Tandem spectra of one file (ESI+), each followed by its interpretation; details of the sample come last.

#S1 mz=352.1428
Tall [>50%]	120.012 [C3H6NO2S+]
Short [<15%]	70.065 [C4H8N+] / 74.006 [C2H4NS+] / 84.081 [C5H10N+] / 88.039 [C3H6NO2+] / 116.071 / 121.015 / 121.101 / 131.086 / 149.096 [C10H13O+] / 162.055 [C9H8NO2+] / 177.055 / 177.091 [C11H13O2+] / 215.128 / 252.105 [C13H18NO2S+] / 270.116 [C13H20NO3S+ loss of CH6O4] / 288.127 / 298.111 [C14H20NO4S+ loss of 3 H2O] / 334.132 [C14H24NO6S+ loss of H2O] / 352.142 [C14H26NO7S+ precursor]
Assignment: Likely formula C14H25NO7S ([M+H]+, ion C14H26NO7S+). It comes off at 136 s.

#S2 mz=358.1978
Tall [>50%]	86.097 [C5H12N+] / 116.071 [C5H10NO2+]
Short [<15%]	70.066 [C4H8N+] / 87.100 / 105.034 / 117.074 / 120.081 [C8H10N+] / 163.076 [C10H11O2+] / 215.139 [C10H19N2O3+] / 225.124 [C11H17N2O3+]
Assignment: Likely formula C16H27N3O6 ([M+H]+, ion C16H28N3O6+). It comes off at 143 s.

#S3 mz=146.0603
Tall [>50%]	146.060 [C9H8NO+ precursor]
Short [<15%]	91.054 [C7H7+ loss of C2HNO] / 100.112 / 118.065 [C8H8N+ loss of CO] / 119.049 [C8H7O+ loss of HCN] / 128.050 [C9H6N+ loss of H2O] / 129.053
Assignment: Composition C9H8NO+; not identified further. It comes off at 138 s.

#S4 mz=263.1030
Tall [>50%]	146.060 [C9H8NO+]
Medium [15-50%]	174.055 [C10H8NO2+ loss of C3H7NO2] / 217.098 [C12H13N2O2+ loss of CH2O2]
Short [<15%]	86.097 / 116.071 [C5H10NO2+] / 120.081 [C8H10N+] / 132.102 / 147.064 / 175.059 / 218.101 / 245.092 [C13H13N2O3+ loss of H2O] / 263.103 [C13H15N2O4+ precursor]
Assignment: Likely formula C13H14N2O4 ([M+H]+, ion C13H15N2O4+). It comes off at 136 s.
Chance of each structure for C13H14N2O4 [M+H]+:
  2-[[2-(6-hydroxy-1H-indol-3-yl)acetyl]amino]propanoic acid, CC(NC(=O)Cc1c[nH]c2cc(O)ccc12)C(=O)O (0.10)
  not listed (0.90)

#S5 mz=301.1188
Tall [>50%]	255.113 [C15H15N2O2+ loss of CH2O2]
Medium [15-50%]	256.117
Short [<15%]	70.065 [C4H8N+] / 86.097 / 102.055 [C4H8NO2+] / 137.060 / 144.066 [C6H10NO3+] / 147.124 / 227.082 [C13H11N2O2+ loss of C3H6O2] / 227.118 [C14H15N2O+ loss of C2H2O3] / 238.180 / 240.090 / 241.097 [C14H13N2O2+ loss of C2H4O2] / 243.113 [C14H15N2O2+ loss of C2H2O2] / 256.191 / 283.108 [C16H15N2O3+ loss of H2O] / 285.124 / 301.119 [C16H17N2O4+ precursor]
Assignment: Composition C16H17N2O4+; not identified further. It comes off at 148 s.

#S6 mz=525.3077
Tall [>50%]	129.139 [C7H17N2+] / 177.055 [C10H9O3+]
Medium [15-50%]	70.065 [C4H8N+] / 84.081 [C5H10N+] / 98.097 [C6H12N+] / 112.112 [C7H14N+] / 145.029 [C9H5O2+] / 147.044 [C9H7O2+] / 155.118 [C8H15N2O+] / 204.102 [C12H14NO2+] / 234.113 [C13H16NO3+] / 525.308 [C29H41N4O5+ precursor]
Short [<15%]	72.081 [C4H10N+] / 86.097 [C5H12N+] / 91.893 / 100.076 [C5H10NO+] / 107.049 [C7H7O+] / 110.072 [C5H8N3+] / 113.115 / 116.071 [C5H10NO2+] / 156.121 / 165.055 [C9H9O3+] / 178.058 / 203.119 [C12H15N2O+] / 212.176 [C11H22N3O+] / 214.192 [C11H24N3O+] / 229.202 [C11H25N4O+] / 275.176 [C16H23N2O2+] / 305.187 [C17H25N2O3+] / 314.170 / 345.134 / 349.261 / 405.249 / 455.509 / 464.197 / 488.537
Assignment: Likely formula C29H40N4O5 ([M+H]+, ion C29H41N4O5+). It comes off at 145 s.
Chance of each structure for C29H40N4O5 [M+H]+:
  COc1cc(C=CC(=O)N(CCCNCCCCNCCCN)C(=O)C=Cc2ccc(O)cc2)ccc1O (0.16)
  COc1cc(C=CC(=O)N2CCCCNCCCNC(c3ccc(O)cc3)CC(=O)NCCC2)ccc1O (in silico) (0.09)
  not listed (0.75)

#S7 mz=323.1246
Tall [>50%]	120.081 [C8H10N+] / 177.055 [C10H9O3+]
Medium [15-50%]	145.029 [C9H5O2+] / 166.087 [C9H12NO2+]
Short [<15%]	70.029 [C3H4NO+] / 70.065 / 84.081 / 88.039 [C3H6NO2+] / 121.084 / 130.050 [C5H8NO3+] / 158.045 [C6H8NO4+] / 163.039 [C9H7O3+] / 178.058 / 235.108 [C12H15N2O3+ loss of C3H4O3] / 281.114
Assignment: Likely formula C15H18N2O6 ([M+H]+, ion C15H19N2O6+). It comes off at 143 s.
Chance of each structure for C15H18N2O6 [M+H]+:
  CC(=O)NC(CC(=O)O)C(=O)NC(Cc1ccccc1)C(=O)O (in silico) (0.21)
  not listed (0.79)

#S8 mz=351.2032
Tall [>50%]	207.065 [C11H11O4+] / 351.203 [C17H27N4O4+ precursor]
Medium [15-50%]	128.118 [C6H14N3+] / 175.039 [C10H7O3+]
Short [<15%]	72.081 [C4H10N+] / 84.081 / 114.103 [C5H12N3+] / 120.081 / 129.102 [C6H13N2O+] / 147.044 / 160.043 / 162.055 [C9H8NO2+] / 208.069 / 277.155 [C15H21N2O3+ loss of C2H6N2O] / 278.139 [C15H20NO4+ loss of C2H7N3] / 290.150 / 295.165 [C15H23N2O4+ loss of C2H4N2] / 334.177 [C17H24N3O4+ loss of NH3]
Assignment: Likely formula C17H26N4O4 ([M+H]+, ion C17H27N4O4+). Class: Cinnamic acids and derivatives. It comes off at 143 s.
Chance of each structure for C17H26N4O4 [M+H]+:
  CNC(=N)NCCCCNC(=O)C=Cc1cc(OC)c(O)c(OC)c1 (in silico) (0.12)
  not listed (0.88)

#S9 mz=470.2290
Tall [>50%]	163.039 [C9H7O3+] / 220.097 [C12H14NO3+] / 308.197 [C16H26N3O3+]
Medium [15-50%]	70.065 [C4H8N+] / 72.081 [C4H10N+] / 291.171 [C16H23N2O3+] / 309.200
Short [<15%]	84.081 [C5H10N+] / 86.097 [C5H12N+] / 104.107 / 109.065 / 112.112 / 116.071 [C5H10NO2+] / 129.139 [C7H17N2+] / 130.050 / 146.060 / 147.044 [C9H7O2+] / 162.055 [C9H8NO2+] / 164.043 / 177.055 / 213.123 [C10H17N2O3+] / 219.113 / 221.100 / 229.155 [C11H21N2O3+] / 234.113 [C13H16NO3+] / 237.124 [C12H17N2O3+] / 291.196 [C18H27O3+] / 292.174 / 470.228 [C25H32N3O6+ precursor]
Assignment: Composition C25H32N3O6+; not identified further. It comes off at 145 s.

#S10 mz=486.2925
Tall [>50%]	70.066 [C4H8N+] / 130.065 [C9H8N+] / 215.139 [C10H19N2O3+]
Medium [15-50%]	72.081 [C4H10N+] / 85.029 [C4H5O2+] / 86.097 [C5H12N+] / 157.097 [C7H13N2O2+] / 172.076 [C11H10NO+] / 176.071 [C10H10NO2+]
Short [<15%]	73.029 [C3H5O2+] / 84.081 [C5H10N+] / 97.028 / 109.028 / 116.071 [C5H10NO2+] / 118.086 / 127.039 [C6H7O3+] / 129.102 [C6H13N2O+] / 131.069 / 136.076 [C8H10NO+] / 144.081 [C10H10N+] / 145.050 [C6H9O4+] / 157.134 [C8H17N2O+] / 166.072 [C6H8N5O+] / 177.055 / 185.092 [C8H13N2O3+] / 185.129 [C9H17N2O2+] / 213.124 / 216.143 / 226.086 / 245.114 / 272.124 / 284.161 [C13H22N3O4+] / 302.171 [C13H24N3O5+] / 311.139 / 338.124 / 380.135
Assignment: Likely formula C22H39N5O7 ([M+H]+, ion C22H40N5O7+). Class: Polypeptides. It comes off at 135 s.

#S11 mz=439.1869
Tall [>50%]	177.055 [C10H9O3+]
Medium [15-50%]	70.065 [C4H8N+] / 72.081 [C4H10N+] / 86.097 [C5H12N+] / 116.071 [C5H10NO2+] / 145.029 [C9H5O2+] / 201.055 [C12H9O3+] / 213.124 [C10H17N2O3+] / 265.155 [C14H21N2O3+] / 323.092 [C19H15O5+] / 357.181 [C20H25N2O4+ loss of C4H2O2]
Short [<15%]	84.081 / 97.065 / 98.060 / 98.097 / 110.071 / 112.076 [C6H10NO+] / 120.081 [C8H10N+] / 164.107 / 202.059 / 220.108 / 230.139 [C11H20NO4+] / 235.155 / 244.098 / 248.128 [C14H18NO3+] / 256.061 [C14H10NO4+] / 265.087 [C17H13O3+] / 291.065 [C18H11O4+] / 324.095 / 405.203 / 422.160 [C24H24NO6+ loss of NH3] / 439.187 [C24H27N2O6+ precursor]
Assignment: Best ion formula, uncertain: C24H27N2O6+. It comes off at 144 s.

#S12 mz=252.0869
Tall [>50%]	177.055 [C10H9O3+ loss of C2H5NO2]
Medium [15-50%]	145.029 [C9H5O2+]
Short [<15%]	70.065 [C4H8N+] / 107.049 / 117.034 / 178.058 / 194.081 [C10H12NO3+ loss of C2H2O2]
Assignment: Likely formula C12H13NO5 ([M+H]+, ion C12H14NO5+). It comes off at 139 s.
Chance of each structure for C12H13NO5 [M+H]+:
  N-feruloylglycine, COc1cc(C=CC(=O)NCC(=O)O)ccc1O (0.49)
  not listed (0.51)

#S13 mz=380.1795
Tall [>50%]	380.180 [C16H27N3NaO6+ precursor]
Medium [15-50%]	170.043 [C5H9NNaO4+] / 283.127 [C11H20N2NaO5+ loss of C5H7NO]
Short [<15%]	70.066 [C4H8N+] / 72.081 [C4H10N+] / 79.054 [C6H7+] / 84.081 [C5H10N+] / 86.097 [C5H12N+] / 91.892 / 93.070 [C7H9+] / 95.085 [C7H11+] / 109.101 [C8H13+] / 116.071 [C5H10NO2+] / 119.086 [C9H11+] / 120.081 [C8H10N+] / 134.105 / 138.053 [C5H9NNaO2+] / 144.081 [C10H10N+] / 146.060 [C9H8NO+] / 152.032 [C5H7NNaO3+] / 177.055 [C10H9O3+] / 225.164 / 235.107 [C12H15N2O3+] / 237.121 [C10H18N2NaO3+] / 238.069 [C9H13NNaO5+] / 243.175 / 265.116 [C11H18N2NaO4+] / 268.079 [C10H15NNaO6+] / 271.170 / 284.130 / 289.180 [C16H23N3O2+•] / 299.164 / 317.175 / 345.170 / 351.152 [C15H24N2NaO6+ loss of CH3N] / 362.169 [C16H25N3NaO5+ loss of H2O]
Assignment: Likely formula C16H27N3O6 ([M+Na]+, ion C16H27N3NaO6+). It comes off at 144 s.

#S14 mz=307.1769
Tall [>50%]	177.055 [C10H9O3+ feruloyl acylium]
Medium [15-50%]	145.029 [C9H5O2+] / 307.177 [C15H23N4O3+ precursor]
Short [<15%]	114.103 [C5H12N3+ (*CCCCN=C(N)N)] / 115.087 / 178.058 / 290.150
Assignment: Level 2: Feruloyl agmatine | C15H22N4O3 | [M+H]+ | COc1cc(C=CC(=O)NCCCCN=C(N)N)ccc1O. It comes off at 137 s.

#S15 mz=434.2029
Tall [>50%]	116.071 / 120.081 / 237.112 [C13H17O4+]
Medium [15-50%]	70.065 / 83.049 [C5H7O+] / 85.029 [C4H5O2+] / 177.091 [C11H13O2+] / 179.070 [C10H11O3+] / 191.107 [C12H15O2+] / 193.086 [C11H13O3+] / 219.102 [C13H15O3+]
Short [<15%]	72.081 / 81.070 [C6H9+] / 84.081 / 86.097 / 107.049 [C7H7O+] / 121.065 [C8H9O+] / 123.081 [C8H11O+] / 127.039 [C6H7O3+] / 135.044 [C8H7O2+] / 143.082 / 149.096 [C10H13O+] / 153.055 [C8H9O3+] / 161.060 [C10H9O2+] / 167.070 [C9H11O3+] / 173.056 / 175.112 [C12H15O+] / 183.066 [C9H11O4+] / 195.138 [C12H19O2+] / 205.123 [C13H17O2+] / 209.117 [C12H17O3+] / 220.105 / 221.117 [C13H17O3+] / 238.116 / 239.128 [C13H19O4+] / 320.124
Assignment: Composition C19H32NO10+; not identified further. It comes off at 138 s.

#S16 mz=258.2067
Tall [>50%]	258.207 [C14H28NO3+ precursor]
Medium [15-50%]	240.196 [C14H26NO2+ loss of H2O]
Short [<15%]	70.065 [C4H8N+] / 81.070 [C6H9+] / 85.029 / 95.086 / 130.050 / 222.185 [C14H24NO+ loss of 2 H2O] / 241.199
Assignment: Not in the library, but it fragments like swainsonine (OC1CN2CCCC(O)C2C1O) offset by +84.0939 = +C6H12. Formula C14H27NO3, [M+H]+. The link is tentative. It comes off at 145 s.

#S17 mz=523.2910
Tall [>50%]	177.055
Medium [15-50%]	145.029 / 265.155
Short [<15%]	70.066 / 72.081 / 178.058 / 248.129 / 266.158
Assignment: No annotation. It comes off at 147 s.

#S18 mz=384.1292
Tall [>50%]	158.097 [C11H12N+] / 162.055 [C9H8NO2+] / 176.107 [C11H14NO+] / 222.076 [C11H12NO4+]
Medium [15-50%]	70.065 [C4H8N+] / 85.029 [C4H5O2+] / 86.097 [C5H12N+] / 116.071 [C5H10NO2+] / 120.081 [C8H10N+] / 155.045 / 177.055 [C10H9O3+] / 186.091 [C12H12NO+] / 190.050 [C10H8NO3+] / 204.102 [C12H14NO2+] / 365.158
Short [<15%]	69.034 [C4H5O+] / 72.081 [C4H10N+] / 81.034 [C5H5O+] / 84.081 [C5H10N+] / 104.107 [C5H14NO+] / 109.065 [C7H9O+] / 110.072 / 117.070 [C9H9+] / 122.071 / 130.050 [C5H8NO3+] / 133.101 [C10H13+] / 136.076 [C8H10NO+] / 148.076 [C9H10NO+] / 159.091 / 160.096 / 163.059 / 193.122 [C12H17O2+] / 224.068 / 229.155 / 263.140 / 267.159
Assignment: Likely formula C17H21NO9 ([M+H]+, ion C17H22NO9+). It comes off at 139 s.

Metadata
Organism: Mus musculus
Acquired on: Q Exactive
Material: feces
Method: C18 positive mode DDA Q Exactive
Study: Maternal Infant Mouse Antibiotics
Tags: antibiotics, milk
MassIVE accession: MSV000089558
